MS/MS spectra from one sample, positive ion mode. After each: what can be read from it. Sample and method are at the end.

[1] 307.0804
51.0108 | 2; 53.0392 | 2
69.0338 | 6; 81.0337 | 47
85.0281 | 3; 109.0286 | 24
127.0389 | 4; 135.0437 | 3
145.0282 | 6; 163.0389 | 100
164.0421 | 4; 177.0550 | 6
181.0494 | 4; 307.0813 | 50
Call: Level 3: related to the [M+H-H2O]+ ion of Chlorogenic Acid, O=C(C=Cc1ccc(O)c(O)c1)OC1CC(O)(C(=O)O)CC(O)C1O, with -CH2O (-30.0106 Da). That gives C15H15O7+. The scaffold is a hypothesis. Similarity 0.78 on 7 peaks. Retention time: 3.0 min.
Assigned peaks: 307.0813 C15H15O7+ (precursor); 181.0494 C9H9O4+; 163.0389 C9H7O3+; 145.0282 C9H5O2+; 135.0437 C8H7O2+; 109.0286 C6H5O2+; 81.0337 C5H5O+; 69.0338 C4H5O+; 53.0392 C4H5+

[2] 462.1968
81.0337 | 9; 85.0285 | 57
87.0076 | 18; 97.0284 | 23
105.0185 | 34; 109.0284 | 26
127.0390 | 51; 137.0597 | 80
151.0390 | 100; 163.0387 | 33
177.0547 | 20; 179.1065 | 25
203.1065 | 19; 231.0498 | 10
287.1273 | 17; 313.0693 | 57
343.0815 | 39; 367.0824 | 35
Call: Likely formula C20H28O11 ([M+NH4]+, ion C20H32NO11+). Estimated probability 0.99. Retention time: 3.0 min.
Assigned peaks: 287.1273 C17H19O4+; 231.0498 C9H11O7+; 203.1065 C13H15O2+; 179.1065 C11H15O2+; 177.0547 C10H9O3+; 163.0387 C9H7O3+; 151.0390 C8H7O3+; 137.0597 C8H9O2+; 127.0390 C6H7O3+; 109.0284 C6H5O2+; 105.0185 C3H5O4+; 97.0284 C5H5O2+; 87.0076 C3H3O3+; 85.0285 C4H5O2+; 81.0337 C5H5O+

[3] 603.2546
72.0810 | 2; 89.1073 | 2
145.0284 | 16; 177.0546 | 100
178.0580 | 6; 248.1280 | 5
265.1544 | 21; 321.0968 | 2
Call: Ion formula C30H39N2O11+; adduct and structure open. Estimated probability 0.99. Retention time: 3.0 min.
Assigned peaks: 265.1544 C14H21N2O3+; 248.1280 C14H18NO3+; 177.0546 C10H9O3+; 145.0284 C9H5O2+

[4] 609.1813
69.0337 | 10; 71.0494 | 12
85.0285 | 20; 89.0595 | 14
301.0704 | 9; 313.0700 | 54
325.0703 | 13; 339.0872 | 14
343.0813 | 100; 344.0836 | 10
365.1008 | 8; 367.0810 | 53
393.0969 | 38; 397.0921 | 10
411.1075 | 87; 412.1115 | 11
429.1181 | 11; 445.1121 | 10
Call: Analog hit: Neoeriocitrin | CC1OC(OC2C(Oc3cc(O)c4c(c3)OC(c3ccc(O)c(O)c3)CC4=O)OC(CO)C(O)C2O)C(O)C(O)C1O | [M+H-H2O]+ | delta +30.0106 | +CH2O. Ion formula C28H33O15+. The scaffold is a hypothesis. Retention time: 3.0 min.
Assigned peaks: 445.1121 C22H21O10+; 429.1181 C22H21O9+; 411.1075 C22H19O8+; 397.0921 C21H17O8+; 367.0810 C20H15O7+; 365.1008 C21H17O6+; 343.0813 C18H15O7+; 339.0872 C19H15O6+; 325.0703 C18H13O6+; 313.0700 C17H13O6+; 301.0704 C16H13O6+; 85.0285 C4H5O2+; 71.0494 C4H7O+

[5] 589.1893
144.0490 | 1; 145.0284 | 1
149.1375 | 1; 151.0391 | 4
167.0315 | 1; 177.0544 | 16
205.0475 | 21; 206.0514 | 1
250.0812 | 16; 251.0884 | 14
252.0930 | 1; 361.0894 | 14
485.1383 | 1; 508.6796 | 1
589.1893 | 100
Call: Likely formula C27H34O13 ([M+Na]+, ion C27H34NaO13+). Estimated probability 0.98. Retention time: 3.0 min.
Assigned peaks: 589.1893 C27H34NaO13+ (precursor); 361.0894 C16H18NaO8+; 251.0884 C11H16NaO5+; 250.0812 C11H15NaO5+•; 205.0475 C9H10NaO4+; 177.0544 C10H9O3+; 167.0315 C6H8NaO4+; 151.0391 C8H7O3+; 145.0284 C9H5O2+
Structure candidates for C27H34O13 [M+Na]+, most likely first: COc1cc(C=CC(=O)OCC2OC(Oc3c(OC)cc(CC(O)CO)cc3OC)C(O)C(O)C2O)ccc1O (in silico), p=0.14; other, p=0.86

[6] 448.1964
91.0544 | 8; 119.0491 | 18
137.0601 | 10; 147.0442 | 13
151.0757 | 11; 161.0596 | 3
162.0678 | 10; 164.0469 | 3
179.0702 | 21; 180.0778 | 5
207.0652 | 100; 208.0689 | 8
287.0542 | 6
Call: Ion formula C23H30NO8+; adduct and structure open. Estimated probability 0.95. Retention time: 3.0 min.
Assigned peaks: 287.0542 C15H11O6+; 207.0652 C11H11O4+; 179.0702 C10H11O3+; 151.0757 C9H11O2+; 147.0442 C9H7O2+; 137.0601 C8H9O2+; 119.0491 C8H7O+; 91.0544 C7H7+

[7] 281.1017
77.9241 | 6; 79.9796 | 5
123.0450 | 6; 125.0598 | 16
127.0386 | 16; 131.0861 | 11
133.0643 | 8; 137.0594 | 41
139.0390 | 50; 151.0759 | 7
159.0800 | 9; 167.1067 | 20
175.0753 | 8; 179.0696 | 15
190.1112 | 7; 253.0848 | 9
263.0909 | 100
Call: Likely formula C14H16O6 ([M+H]+, ion C14H17O6+). Estimated probability 0.79. Retention time: 3.1 min.
Assigned peaks: 263.0909 C14H15O5+; 179.0696 C10H11O3+; 175.0753 C11H11O2+; 167.1067 C10H15O2+; 159.0800 C11H11O+; 151.0759 C9H11O2+; 139.0390 C7H7O3+; 137.0594 C8H9O2+; 133.0643 C9H9O+; 131.0861 C10H11+; 127.0386 C6H7O3+; 125.0598 C7H9O2+

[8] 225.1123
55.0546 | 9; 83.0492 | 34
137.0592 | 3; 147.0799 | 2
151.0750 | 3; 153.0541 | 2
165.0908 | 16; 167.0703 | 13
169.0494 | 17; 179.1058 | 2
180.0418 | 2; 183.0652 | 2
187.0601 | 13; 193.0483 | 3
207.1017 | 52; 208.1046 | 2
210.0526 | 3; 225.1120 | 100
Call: Likely formula C12H16O4 ([M+H]+, ion C12H17O4+). Estimated probability 0.94. Retention time: 3.1 min.
Assigned peaks: 225.1120 C12H17O4+ (precursor); 207.1017 C12H15O3+; 183.0652 C9H11O4+; 179.1058 C11H15O2+; 169.0494 C8H9O4+; 167.0703 C9H11O3+; 165.0908 C10H13O2+; 153.0541 C8H9O3+; 151.0750 C9H11O2+; 147.0799 C10H11O+; 137.0592 C8H9O2+; 83.0492 C5H7O+; 55.0546 C4H7+
Structure candidates for C12H16O4 [M+H]+, most likely first: 2,2,7,7-tetramethyl-3,8-dihydropyrano[4,3-b]pyran-4,5-dione, CC1(C)CC2=C(C(=O)CC(C)(C)O2)C(=O)O1, p=0.12; other, p=0.88

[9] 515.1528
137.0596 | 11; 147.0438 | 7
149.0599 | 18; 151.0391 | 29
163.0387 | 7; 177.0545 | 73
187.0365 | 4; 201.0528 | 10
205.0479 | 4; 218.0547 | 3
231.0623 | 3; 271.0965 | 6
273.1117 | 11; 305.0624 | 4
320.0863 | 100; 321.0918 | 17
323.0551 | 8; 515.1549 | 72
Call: Unknown. Retention time: 3.1 min.

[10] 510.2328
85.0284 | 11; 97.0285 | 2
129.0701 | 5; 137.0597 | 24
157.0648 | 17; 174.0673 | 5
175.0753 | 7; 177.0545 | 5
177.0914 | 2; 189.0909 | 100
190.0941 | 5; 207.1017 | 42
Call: Likely formula C25H32O10 ([M+NH4]+, ion C25H36NO10+). Estimated probability 0.99. Retention time: 3.2 min.
Assigned peaks: 207.1017 C12H15O3+; 189.0909 C12H13O2+; 177.0545 C10H9O3+; 175.0753 C11H11O2+; 157.0648 C11H9O+; 137.0597 C8H9O2+; 129.0701 C10H9+; 85.0284 C4H5O2+
Structure candidates for C25H32O10 [M+NH4]+, most likely first: COc1cc(C2c3cc(O)ccc3CC(CO)C2COC2OC(CO)C(O)C(O)C2O)ccc1O, p=0.06; Schizandriside, COc1cc(C2c3cc(O)c(OC)cc3CC(CO)C2COC2OCC(O)C(O)C2O)ccc1O, p=0.04; other, p=0.90

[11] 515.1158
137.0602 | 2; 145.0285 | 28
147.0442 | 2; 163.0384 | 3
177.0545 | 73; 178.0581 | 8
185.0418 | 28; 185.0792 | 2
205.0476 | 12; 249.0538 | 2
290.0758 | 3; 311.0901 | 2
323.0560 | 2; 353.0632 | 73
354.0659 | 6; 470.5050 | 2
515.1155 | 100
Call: Likely formula C23H24O12 ([M+Na]+, ion C23H24NaO12+). Estimated probability 0.93. Retention time: 3.2 min.
Assigned peaks: 515.1155 C23H24NaO12+ (precursor); 353.0632 C17H14NaO7+; 205.0476 C9H10NaO4+; 185.0418 C6H10NaO5+; 177.0545 C10H9O3+; 163.0384 C9H7O3+; 145.0285 C9H5O2+

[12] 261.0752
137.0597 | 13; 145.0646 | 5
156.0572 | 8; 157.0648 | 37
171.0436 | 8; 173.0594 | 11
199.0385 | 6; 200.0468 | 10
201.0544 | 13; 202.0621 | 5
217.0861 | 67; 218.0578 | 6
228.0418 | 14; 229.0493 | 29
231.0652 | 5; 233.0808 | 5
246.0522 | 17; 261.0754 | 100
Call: Likely formula C14H12O5 ([M+H]+, ion C14H13O5+). Estimated probability 0.95. Retention time: 3.2 min.
Assigned peaks: 261.0754 C14H13O5+ (precursor); 246.0522 C13H10O5+•; 233.0808 C13H13O4+; 231.0652 C13H11O4+; 229.0493 C13H9O4+; 228.0418 C13H8O4+•; 217.0861 C13H13O3+; 201.0544 C12H9O3+; 200.0468 C12H8O3+•; 199.0385 C12H7O3+; 173.0594 C11H9O2+; 171.0436 C11H7O2+; 157.0648 C11H9O+; 156.0572 C11H8O+•; 145.0646 C10H9O+; 137.0597 C8H9O2+
Structure candidates for C14H12O5 [M+H]+, most likely first: COc1cc2cc3c(cc2c(OC)c1O)COC3=O, p=0.14; other, p=0.86

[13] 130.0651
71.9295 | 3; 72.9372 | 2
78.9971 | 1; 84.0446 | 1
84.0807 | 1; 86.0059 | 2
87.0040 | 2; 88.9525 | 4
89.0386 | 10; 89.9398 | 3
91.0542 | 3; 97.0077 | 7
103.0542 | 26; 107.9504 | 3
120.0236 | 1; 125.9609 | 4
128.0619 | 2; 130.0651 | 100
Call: Ion formula C9H8N+; adduct and structure open. Estimated probability 0.99. Retention time: 3.2 min.
Assigned peaks: 103.0542 C8H7+; 91.0542 C7H7+; 89.0386 C7H5+

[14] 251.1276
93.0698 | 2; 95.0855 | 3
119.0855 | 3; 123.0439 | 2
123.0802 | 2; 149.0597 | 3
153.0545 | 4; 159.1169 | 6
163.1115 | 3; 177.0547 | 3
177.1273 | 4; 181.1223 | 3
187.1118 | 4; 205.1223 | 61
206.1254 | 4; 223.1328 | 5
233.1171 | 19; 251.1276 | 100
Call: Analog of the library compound (CC(C(=O)O)=C1CCC2(C)CCC(O)C(C)C2C1=O); mass difference -16.0313, -CH4. That gives C14H18O4 ([M+H]+). The link is tentative. Retention time: 3.2 min.
Assigned peaks: 251.1276 C14H19O4+ (precursor); 233.1171 C14H17O3+; 205.1223 C13H17O2+; 187.1118 C13H15O+; 177.1273 C12H17O+; 159.1169 C12H15+; 123.0802 C8H11O+; 119.0855 C9H11+; 95.0855 C7H11+; 93.0698 C7H9+

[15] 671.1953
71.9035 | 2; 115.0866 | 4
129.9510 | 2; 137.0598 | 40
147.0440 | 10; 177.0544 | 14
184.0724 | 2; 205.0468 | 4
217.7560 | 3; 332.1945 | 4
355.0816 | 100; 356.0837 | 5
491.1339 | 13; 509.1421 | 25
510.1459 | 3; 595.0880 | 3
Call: Ion formula C33H35O15+; adduct and structure open. Estimated probability 1.00. Retention time: 3.2 min.
Assigned peaks: 509.1421 C27H25O10+; 491.1339 C27H23O9+; 355.0816 C19H15O7+; 177.0544 C10H9O3+; 147.0440 C9H7O2+; 137.0598 C8H9O2+

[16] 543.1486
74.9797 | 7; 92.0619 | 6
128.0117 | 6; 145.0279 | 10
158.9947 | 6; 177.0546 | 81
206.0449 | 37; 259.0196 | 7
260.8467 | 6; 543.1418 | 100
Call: Unassigned. Retention time: 3.2 min.

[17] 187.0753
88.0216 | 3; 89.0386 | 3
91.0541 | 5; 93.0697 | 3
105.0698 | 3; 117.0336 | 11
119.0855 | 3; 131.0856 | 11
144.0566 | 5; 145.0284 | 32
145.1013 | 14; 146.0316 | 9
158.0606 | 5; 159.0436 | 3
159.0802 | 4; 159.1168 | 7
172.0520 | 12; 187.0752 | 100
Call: Ion formula C12H11O2+; adduct and structure open. Estimated probability 0.99. Retention time: 3.2 min.
Assigned peaks: 187.0752 C12H11O2+ (precursor); 172.0520 C11H8O2+•; 159.0802 C11H11O+; 159.0436 C10H7O2+; 145.0284 C9H5O2+; 144.0566 C10H8O+•; 131.0856 C10H11+; 117.0336 C8H5O+; 105.0698 C8H9+; 91.0541 C7H7+; 89.0386 C7H5+

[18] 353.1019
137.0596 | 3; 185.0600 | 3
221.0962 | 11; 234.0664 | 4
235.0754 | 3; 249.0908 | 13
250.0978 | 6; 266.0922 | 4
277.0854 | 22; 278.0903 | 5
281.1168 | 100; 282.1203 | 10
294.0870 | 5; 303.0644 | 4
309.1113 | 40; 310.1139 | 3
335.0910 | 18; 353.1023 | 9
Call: Ion formula C20H17O6+; adduct and structure open. Estimated probability 0.97. Retention time: 3.3 min.
Assigned peaks: 353.1023 C20H17O6+ (precursor); 335.0910 C20H15O5+; 309.1113 C19H17O4+; 281.1168 C18H17O3+; 277.0854 C18H13O3+; 249.0908 C17H13O2+; 221.0962 C16H13O+

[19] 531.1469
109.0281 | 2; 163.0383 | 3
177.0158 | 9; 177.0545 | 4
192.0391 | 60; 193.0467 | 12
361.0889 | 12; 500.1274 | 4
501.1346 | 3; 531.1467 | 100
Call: Likely formula C24H28O12 ([M+Na]+, ion C24H28NaO12+). Estimated probability 0.98. Retention time: 3.3 min.
Assigned peaks: 531.1467 C24H28NaO12+ (precursor); 501.1346 C23H26NaO11+; 361.0889 C16H18NaO8+; 193.0467 C8H10NaO4+; 192.0391 C8H9NaO4+•; 177.0545 C10H9O3+; 177.0158 C7H6NaO4+; 163.0383 C9H7O3+; 109.0281 C6H5O2+
Structure candidates for C24H28O12 [M+Na]+, most likely first: COc1cc(C=CC(=O)OCC2OC(Oc3c(OC)cc(O)cc3OC)C(O)C(O)C2O)ccc1O (in silico), p=0.16; other, p=0.84

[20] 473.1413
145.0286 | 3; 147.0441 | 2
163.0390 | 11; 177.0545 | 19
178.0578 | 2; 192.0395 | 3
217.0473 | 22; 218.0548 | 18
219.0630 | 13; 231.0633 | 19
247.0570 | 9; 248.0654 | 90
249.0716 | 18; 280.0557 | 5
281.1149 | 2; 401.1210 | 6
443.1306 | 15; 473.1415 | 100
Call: Ion formula C22H26NaO10+; adduct and structure open. Estimated probability 0.99. Retention time: 3.3 min.
Assigned peaks: 473.1415 C22H26NaO10+ (precursor); 443.1306 C21H24NaO9+; 401.1210 C19H22NaO8+; 248.0654 C11H13NaO5+•; 247.0570 C11H12NaO5+; 231.0633 C11H12NaO4+; 219.0630 C10H12NaO4+; 218.0548 C10H11NaO4+•; 217.0473 C10H10NaO4+; 177.0545 C10H9O3+; 163.0390 C9H7O3+

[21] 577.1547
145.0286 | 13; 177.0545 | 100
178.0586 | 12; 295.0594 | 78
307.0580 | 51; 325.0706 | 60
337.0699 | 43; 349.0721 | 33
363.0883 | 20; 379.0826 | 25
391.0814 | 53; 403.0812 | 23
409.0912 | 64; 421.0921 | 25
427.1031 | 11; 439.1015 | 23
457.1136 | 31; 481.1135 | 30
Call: Ion formula C27H29O14+; adduct and structure open. Estimated probability 1.00. Retention time: 3.3 min.
Assigned peaks: 481.1135 C25H21O10+; 457.1136 C23H21O10+; 439.1015 C23H19O9+; 427.1031 C22H19O9+; 409.0912 C22H17O8+; 337.0699 C19H13O6+; 325.0706 C18H13O6+; 295.0594 C17H11O5+; 177.0545 C10H9O3+; 145.0286 C9H5O2+
Structure candidates for C27H30O15 [M+H-H2O]+, most likely first: Vicenin 2, O=c1cc(-c2ccc(O)cc2)oc2c(C3OC(CO)C(O)C(O)C3O)c(O)c(C3OC(CO)C(O)C(O)C3O)c(O)c12, p=0.22; O=c1c(-c2ccc(O)cc2)coc2c(C3OC(CO)C(O)C(O)C3O)c(O)c(C3OC(CO)C(O)C(O)C3O)c(O)c12, p=0.03; other, p=0.75

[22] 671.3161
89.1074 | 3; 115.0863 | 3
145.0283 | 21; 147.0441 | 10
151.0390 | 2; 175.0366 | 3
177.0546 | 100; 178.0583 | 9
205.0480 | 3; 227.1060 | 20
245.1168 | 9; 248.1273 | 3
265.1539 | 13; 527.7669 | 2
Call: Ion formula C35H47N2O11+; adduct and structure open. Estimated probability 0.91. Retention time: 3.3 min.
Assigned peaks: 265.1539 C14H21N2O3+; 245.1168 C15H17O3+; 227.1060 C15H15O2+; 177.0546 C10H9O3+; 147.0441 C9H7O2+; 145.0283 C9H5O2+

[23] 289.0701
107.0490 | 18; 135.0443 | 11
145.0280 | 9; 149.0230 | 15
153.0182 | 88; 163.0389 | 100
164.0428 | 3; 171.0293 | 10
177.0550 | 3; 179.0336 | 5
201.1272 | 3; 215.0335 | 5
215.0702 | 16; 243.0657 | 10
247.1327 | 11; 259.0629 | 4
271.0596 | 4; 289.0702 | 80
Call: Tentative: Eriodictyol (C15H12O6, [M+H]+), O=C1CC(c2ccc(O)c(O)c2)Oc2cc(O)cc(O)c21, or a close isomer. The spectrum does not separate it from O=C1c2cc(O)cc(O)c2OCC1c1ccc(O)c(O)c1. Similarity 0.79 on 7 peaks. Retention time: 3.3 min.
Assigned peaks: 289.0702 C15H13O6+ (precursor); 271.0596 C15H11O5+; 179.0336 C9H7O4+; 171.0293 C7H7O5+; 163.0389 C9H7O3+; 153.0182 C7H5O4+; 145.0280 C9H5O2+; 135.0443 C8H7O2+; 107.0490 C7H7O+

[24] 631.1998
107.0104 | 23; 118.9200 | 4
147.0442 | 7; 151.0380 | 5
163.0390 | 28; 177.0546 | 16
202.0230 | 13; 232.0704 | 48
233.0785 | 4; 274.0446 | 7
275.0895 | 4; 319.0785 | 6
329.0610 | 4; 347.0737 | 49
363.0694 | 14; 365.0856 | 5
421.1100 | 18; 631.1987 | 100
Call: Likely formula C29H36O14 ([M+Na]+, ion C29H36NaO14+). Estimated probability 0.99. Retention time: 3.3 min.
Assigned peaks: 631.1987 C29H36NaO14+ (precursor); 421.1100 C18H22NaO10+; 365.0856 C17H17O9+; 363.0694 C15H16NaO9+; 347.0737 C15H16NaO8+; 319.0785 C14H16NaO7+; 275.0895 C13H16NaO5+; 274.0446 C12H11NaO6+•; 233.0785 C11H14NaO4+; 232.0704 C11H13NaO4+•; 202.0230 C9H7NaO4+•; 177.0546 C10H9O3+; 163.0390 C9H7O3+; 151.0380 C8H7O3+; 147.0442 C9H7O2+; 107.0104 C4H4NaO2+
Structure candidates for C29H36O14 [M+Na]+, most likely first: COc1cc(C=CCO)cc(OC)c1OC(CO)COC1OC(COC(=O)C=Cc2ccc(O)c(O)c2)C(O)C(O)C1O (in silico), p=0.14; other, p=0.86

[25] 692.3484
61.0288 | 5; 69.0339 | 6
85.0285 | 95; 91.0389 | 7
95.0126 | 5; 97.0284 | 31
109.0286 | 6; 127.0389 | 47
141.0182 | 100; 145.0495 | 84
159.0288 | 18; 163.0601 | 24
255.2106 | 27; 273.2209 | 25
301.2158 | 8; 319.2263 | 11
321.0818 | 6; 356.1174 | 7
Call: Likely formula C32H50O15 ([M+NH4]+, ion C32H54NO15+). Estimated probability 0.93. Retention time: 3.4 min.
Assigned peaks: 356.1174 C12H22NO11+; 321.0818 C12H17O10+; 319.2263 C20H31O3+; 301.2158 C20H29O2+; 273.2209 C19H29O+; 255.2106 C19H27+; 163.0601 C6H11O5+; 159.0288 C6H7O5+; 145.0495 C6H9O4+; 141.0182 C6H5O4+; 127.0389 C6H7O3+; 109.0286 C6H5O2+; 97.0284 C5H5O2+; 95.0126 C5H3O2+; 91.0389 C3H7O3+; 85.0285 C4H5O2+; 69.0339 C4H5O+; 61.0288 C2H5O2+

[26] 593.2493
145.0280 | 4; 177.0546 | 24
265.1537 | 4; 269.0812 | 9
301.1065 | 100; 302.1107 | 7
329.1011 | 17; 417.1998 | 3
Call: Likely formula C32H36N2O9 ([M+H]+, ion C32H37N2O9+). Estimated probability 0.97. Retention time: 3.4 min.
Assigned peaks: 329.1011 C18H17O6+; 301.1065 C17H17O5+; 269.0812 C16H13O4+; 265.1537 C14H21N2O3+; 177.0546 C10H9O3+; 145.0280 C9H5O2+
Structure candidates for C32H36N2O9 [M+H]+, most likely first: COc1cc(C=CC(=O)NCCCCNC(=O)C(=Cc2ccc(O)c(OC)c2)c2cc(OC)c(O)c(OC)c2)ccc1O (in silico), p=0.20; other, p=0.80

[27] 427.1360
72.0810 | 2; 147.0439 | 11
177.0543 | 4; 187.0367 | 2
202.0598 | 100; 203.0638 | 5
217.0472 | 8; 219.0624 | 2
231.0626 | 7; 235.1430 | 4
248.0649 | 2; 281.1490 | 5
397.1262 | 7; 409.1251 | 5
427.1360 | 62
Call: Likely formula C21H24O8 ([M+Na]+, ion C21H24NaO8+). Estimated probability 0.97. Retention time: 3.4 min.
Assigned peaks: 427.1360 C21H24NaO8+ (precursor); 409.1251 C21H22NaO7+; 397.1262 C20H22NaO7+; 231.0626 C11H12NaO4+; 217.0472 C10H10NaO4+; 202.0598 C10H11NaO3+•; 177.0543 C10H9O3+; 147.0439 C9H7O2+
Structure candidates for C21H24O8 [M+Na]+, most likely first: COc1cc(C=CCO)ccc1OC(CO)C(=O)c1cc(OC)c(O)c(OC)c1 (in silico), p=0.14; other, p=0.86

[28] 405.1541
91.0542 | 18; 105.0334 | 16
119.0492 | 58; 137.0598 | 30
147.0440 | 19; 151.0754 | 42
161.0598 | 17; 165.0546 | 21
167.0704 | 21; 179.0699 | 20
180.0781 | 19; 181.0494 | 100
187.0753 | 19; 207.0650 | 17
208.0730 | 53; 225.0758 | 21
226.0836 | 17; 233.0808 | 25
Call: Likely formula C21H24O8 ([M+H]+, ion C21H25O8+). Estimated probability 0.90. Retention time: 3.5 min.
Assigned peaks: 233.0808 C13H13O4+; 226.0836 C11H14O5+•; 225.0758 C11H13O5+; 208.0730 C11H12O4+•; 207.0650 C11H11O4+; 187.0753 C12H11O2+; 181.0494 C9H9O4+; 180.0781 C10H12O3+•; 179.0699 C10H11O3+; 167.0704 C9H11O3+; 165.0546 C9H9O3+; 161.0598 C10H9O2+; 151.0754 C9H11O2+; 147.0440 C9H7O2+; 137.0598 C8H9O2+; 119.0492 C8H7O+; 105.0334 C7H5O+; 91.0542 C7H7+
Structure candidates for C21H24O8 [M+H]+, most likely first: COc1cc(C=CCO)ccc1OC(CO)C(=O)c1cc(OC)c(O)c(OC)c1 (in silico), p=0.14; other, p=0.86

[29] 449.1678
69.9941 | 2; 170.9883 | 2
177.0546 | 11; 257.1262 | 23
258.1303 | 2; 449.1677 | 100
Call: Likely formula C23H26N2O6 ([M+Na]+, ion C23H26N2NaO6+). Another ion of the same compound would help confirm this. Estimated probability 0.93. Retention time: 3.5 min.
Assigned peaks: 449.1677 C23H26N2NaO6+ (precursor); 257.1262 C13H18N2NaO2+; 177.0546 C10H9O3+

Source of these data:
Source given for the study: C57BL/6N
MS platform: Q Exactive
Sample: method: C18 reverse phase, positive mode, Q Exactive; time: post stress; extract: methanol-water (1:1); latitude and longitude as deposited: 42.06 N, 87.67 W; material: rodent bedding
Data set: ONR Primary - Stool
MassIVE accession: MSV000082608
